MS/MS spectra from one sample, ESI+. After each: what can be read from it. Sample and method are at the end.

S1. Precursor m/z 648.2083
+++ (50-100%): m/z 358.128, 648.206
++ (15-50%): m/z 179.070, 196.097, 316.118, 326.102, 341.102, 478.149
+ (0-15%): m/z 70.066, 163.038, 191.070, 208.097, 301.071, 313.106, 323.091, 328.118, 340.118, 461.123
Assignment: Ion C34H34NO12+, likely [M+H]+ of C34H33NO12; structure open. Retention time: 2.0 min.
Peaks:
- 70.066 C4H8N+
- 163.038 C9H7O3+
- 179.070 C10H11O3+
- 191.070 C11H11O3+
- 196.097 C10H14NO3+
- 208.097 C11H14NO3+
- 301.071 C16H13O6+
- 313.106 C18H17O5+
- 316.118 C17H18NO5+
- 323.091 C19H15O5+
- 326.102 C18H16NO5+
- 328.118 C18H18NO5+
- 340.118 C19H18NO5+
- 341.102 C19H17O6+
- 358.128 C19H20NO6+
- 461.123 C26H21O8+ (loss of C8H13NO4)
- 478.149 C26H24NO8+ (loss of C8H10O4)
- 648.206 precursor

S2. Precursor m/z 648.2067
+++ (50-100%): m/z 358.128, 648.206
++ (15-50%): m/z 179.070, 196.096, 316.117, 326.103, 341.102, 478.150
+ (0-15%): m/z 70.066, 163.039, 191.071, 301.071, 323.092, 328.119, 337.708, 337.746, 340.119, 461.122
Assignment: Ion C34H34NO12+, likely [M+H]+ of C34H33NO12; structure open. Retention time: 2.0 min.
Peaks:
- 70.066 C4H8N+
- 163.039 C9H7O3+
- 179.070 C10H11O3+
- 191.071 C11H11O3+
- 196.096 C10H14NO3+
- 301.071 C16H13O6+
- 316.117 C17H18NO5+
- 323.092 C19H15O5+
- 326.103 C18H16NO5+
- 328.119 C18H18NO5+
- 340.119 C19H18NO5+
- 341.102 C19H17O6+
- 358.128 C19H20NO6+
- 461.122 C26H21O8+ (loss of C8H13NO4)
- 478.150 C26H24NO8+ (loss of C8H10O4)
- 648.206 precursor

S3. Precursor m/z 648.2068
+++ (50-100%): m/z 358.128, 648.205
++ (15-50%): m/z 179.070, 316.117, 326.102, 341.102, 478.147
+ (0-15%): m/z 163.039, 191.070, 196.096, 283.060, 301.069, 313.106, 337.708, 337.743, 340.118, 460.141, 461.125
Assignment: Ion C34H34NO12+, likely [M+H]+ of C34H33NO12; structure open. Retention time: 2.0 min.
Peaks:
- 163.039 C9H7O3+
- 179.070 C10H11O3+
- 191.070 C11H11O3+
- 196.096 C10H14NO3+
- 283.060 C16H11O5+
- 316.117 C17H18NO5+
- 326.102 C18H16NO5+
- 340.118 C19H18NO5+
- 341.102 C19H17O6+
- 358.128 C19H20NO6+
- 460.141 C26H22NO7+ (loss of C8H12O5)
- 461.125 C26H21O8+ (loss of C8H13NO4)
- 478.147 C23H26O11+•
- 648.205 precursor

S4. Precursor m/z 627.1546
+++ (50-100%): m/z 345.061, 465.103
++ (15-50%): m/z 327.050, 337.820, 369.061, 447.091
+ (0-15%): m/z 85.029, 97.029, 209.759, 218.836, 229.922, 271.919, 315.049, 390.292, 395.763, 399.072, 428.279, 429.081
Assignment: Ion C27H31O17+, likely [M+H]+ of C27H30O17; structure open. Likely class: Flavonoids. Retention time: 3.1 min.
Peaks:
- 85.029 C4H5O2+
- 97.029 C5H5O2+
- 315.049 C16H11O7+
- 327.050 C17H11O7+
- 345.061 C17H13O8+
- 369.061 C19H13O8+
- 399.072 C20H15O9+
- 429.081 C21H17O10+ (loss of C6H14O7)
- 447.091 C21H19O11+ (loss of C6H12O6)
- 465.103 C21H21O12+ (loss of C6H10O5)

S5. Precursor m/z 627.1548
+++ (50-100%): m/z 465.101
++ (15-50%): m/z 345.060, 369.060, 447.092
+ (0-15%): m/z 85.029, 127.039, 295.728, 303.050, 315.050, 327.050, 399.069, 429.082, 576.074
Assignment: Level 3: related to the [M+H]+ ion of a known compound, O=c1cc(-c2ccc(O)c(O)c2)oc2c(C3OC(CO)C(O)C(O)C3OC3OC(CO)C(O)C(O)C3O)c(O)cc(O)c12, with +O (+15.9949 Da). 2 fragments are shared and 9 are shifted. Ion C27H31O17+, neutral C27H30O17. Likely change: an extra oxygen (hydroxylated or oxidized form). The link is tentative. Retention time: 3.4 min.
Peaks:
- 85.029 C4H5O2+
- 127.039 C6H7O3+
- 303.050 C15H11O7+
- 315.050 C16H11O7+
- 327.050 C17H11O7+
- 345.060 C17H13O8+
- 369.060 C19H13O8+
- 429.082 C21H17O10+ (loss of C6H14O7)
- 447.092 C21H19O11+ (loss of C6H12O6)
- 465.101 C21H21O12+ (loss of C6H10O5)

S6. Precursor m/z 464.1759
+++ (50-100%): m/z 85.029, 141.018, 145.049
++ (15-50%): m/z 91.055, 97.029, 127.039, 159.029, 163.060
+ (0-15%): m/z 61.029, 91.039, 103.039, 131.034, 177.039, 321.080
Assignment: Ion C19H30NO12+, likely [M+NH4]+ of C19H26O12; structure open. Likely class: Organooxygen compounds. Retention time: 3.4 min.
Peaks:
- 85.029 C4H5O2+
- 91.039 C3H7O3+
- 91.055 C7H7+
- 97.029 C5H5O2+
- 127.039 C6H7O3+
- 131.034 C5H7O4+
- 141.018 C6H5O4+
- 145.049 C6H9O4+
- 159.029 C6H7O5+
- 163.060 C6H11O5+
- 177.039 C6H9O6+

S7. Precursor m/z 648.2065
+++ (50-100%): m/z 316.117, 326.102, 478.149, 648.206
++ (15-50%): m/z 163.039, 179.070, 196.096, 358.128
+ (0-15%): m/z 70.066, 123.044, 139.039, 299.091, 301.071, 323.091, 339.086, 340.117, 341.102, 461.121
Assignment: Ion C34H34NO12+, likely [M+H]+ of C34H33NO12; structure open. Retention time: 3.5 min.
Peaks:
- 70.066 C4H8N+
- 123.044 C7H7O2+
- 139.039 C7H7O3+
- 163.039 C9H7O3+
- 179.070 C10H11O3+
- 196.096 C10H14NO3+
- 299.091 C17H15O5+
- 301.071 C16H13O6+
- 316.117 C17H18NO5+
- 323.091 C19H15O5+
- 326.102 C18H16NO5+
- 339.086 C19H15O6+
- 340.117 C19H18NO5+
- 341.102 C19H17O6+
- 358.128 C19H20NO6+
- 478.149 C26H24NO8+ (loss of C8H10O4)
- 648.206 precursor

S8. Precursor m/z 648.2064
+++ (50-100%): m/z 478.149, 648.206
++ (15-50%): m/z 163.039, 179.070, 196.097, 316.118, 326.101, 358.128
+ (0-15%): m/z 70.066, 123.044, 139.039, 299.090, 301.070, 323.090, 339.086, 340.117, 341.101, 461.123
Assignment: Ion C34H34NO12+, likely [M+H]+ of C34H33NO12; structure open. Retention time: 3.5 min.
Peaks:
- 70.066 C4H8N+
- 123.044 C7H7O2+
- 139.039 C7H7O3+
- 163.039 C9H7O3+
- 179.070 C10H11O3+
- 196.097 C10H14NO3+
- 299.090 C17H15O5+
- 301.070 C16H13O6+
- 316.118 C17H18NO5+
- 323.090 C19H15O5+
- 326.101 C18H16NO5+
- 339.086 C19H15O6+
- 340.117 C19H18NO5+
- 341.101 C19H17O6+
- 358.128 C19H20NO6+
- 461.123 C26H21O8+ (loss of C8H13NO4)
- 478.149 C26H24NO8+ (loss of C8H10O4)
- 648.206 precursor

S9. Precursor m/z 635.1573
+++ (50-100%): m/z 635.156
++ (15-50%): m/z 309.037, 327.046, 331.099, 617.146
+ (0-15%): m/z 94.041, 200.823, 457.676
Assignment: Ion C27H32NaO16+, likely [M+Na]+ of C27H32O16; structure open. Retention time: 3.5 min.
Peaks:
- 94.041 C6H6O+•
- 309.037 C15H10NaO6+
- 327.046 C15H12NaO7+
- 331.099 C12H20NaO9+
- 617.146 C27H30NaO15+ (loss of H2O)
- 635.156 precursor

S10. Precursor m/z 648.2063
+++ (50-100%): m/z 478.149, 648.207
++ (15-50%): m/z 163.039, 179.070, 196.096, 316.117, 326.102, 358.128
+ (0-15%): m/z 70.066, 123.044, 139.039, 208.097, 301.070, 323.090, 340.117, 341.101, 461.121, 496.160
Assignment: Ion C34H34NO12+, likely [M+H]+ of C34H33NO12; structure open. Retention time: 3.5 min.
Peaks:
- 70.066 C4H8N+
- 123.044 C7H7O2+
- 139.039 C7H7O3+
- 163.039 C9H7O3+
- 179.070 C10H11O3+
- 196.096 C10H14NO3+
- 208.097 C11H14NO3+
- 301.070 C16H13O6+
- 316.117 C17H18NO5+
- 323.090 C19H15O5+
- 326.102 C18H16NO5+
- 340.117 C19H18NO5+
- 341.101 C19H17O6+
- 358.128 C19H20NO6+
- 461.121 C26H21O8+ (loss of C8H13NO4)
- 478.149 C26H24NO8+ (loss of C8H10O4)
- 496.160 C26H26NO9+ (loss of C8H8O3)
- 648.207 precursor

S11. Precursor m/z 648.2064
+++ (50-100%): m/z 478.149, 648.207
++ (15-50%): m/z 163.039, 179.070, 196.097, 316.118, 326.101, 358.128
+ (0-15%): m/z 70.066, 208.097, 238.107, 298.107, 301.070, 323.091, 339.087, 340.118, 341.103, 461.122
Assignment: Ion C34H34NO12+, likely [M+H]+ of C34H33NO12; structure open. Retention time: 3.5 min.
Peaks:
- 70.066 C4H8N+
- 163.039 C9H7O3+
- 179.070 C10H11O3+
- 196.097 C10H14NO3+
- 208.097 C11H14NO3+
- 238.107 C12H16NO4+
- 298.107 C17H16NO4+
- 301.070 C16H13O6+
- 316.118 C17H18NO5+
- 323.091 C19H15O5+
- 326.101 C18H16NO5+
- 339.087 C19H15O6+
- 340.118 C19H18NO5+
- 341.103 C19H17O6+
- 358.128 C19H20NO6+
- 461.122 C26H21O8+ (loss of C8H13NO4)
- 478.149 C26H24NO8+ (loss of C8H10O4)
- 648.207 precursor

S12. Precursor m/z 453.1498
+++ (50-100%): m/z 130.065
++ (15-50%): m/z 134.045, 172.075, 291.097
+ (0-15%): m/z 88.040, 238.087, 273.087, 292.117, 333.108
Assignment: Ion C20H25N2O10+, likely [M+H]+ of C20H24N2O10; structure open. Likely class: Nucleoside and nucleotide analogues. Retention time: 3.5 min.
Peaks:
- 130.065 C9H8N+
- 134.045 C4H8NO4+
- 172.075 C11H10NO+
- 273.087 C14H13N2O4+ (loss of C6H12O6)
- 291.097 C14H15N2O5+ (loss of C6H10O5)
- 333.108 C16H17N2O6+ (loss of C4H8O4)
Possible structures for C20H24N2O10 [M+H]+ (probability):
- O=C(O)CC(NC(=O)Cc1cn(C2OC(CO)C(O)C(O)C2O)c2ccccc12)C(=O)O (in silico) (0.16)
- none of these (0.84)

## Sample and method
Organism: Ochna multiflora
MS platform: Orbitrap Fusion
Study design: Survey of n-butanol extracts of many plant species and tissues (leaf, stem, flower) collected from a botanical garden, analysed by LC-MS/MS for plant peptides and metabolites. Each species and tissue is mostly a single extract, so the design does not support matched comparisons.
Material: flower
Setting: botanical garden, adult live plants
Dataset: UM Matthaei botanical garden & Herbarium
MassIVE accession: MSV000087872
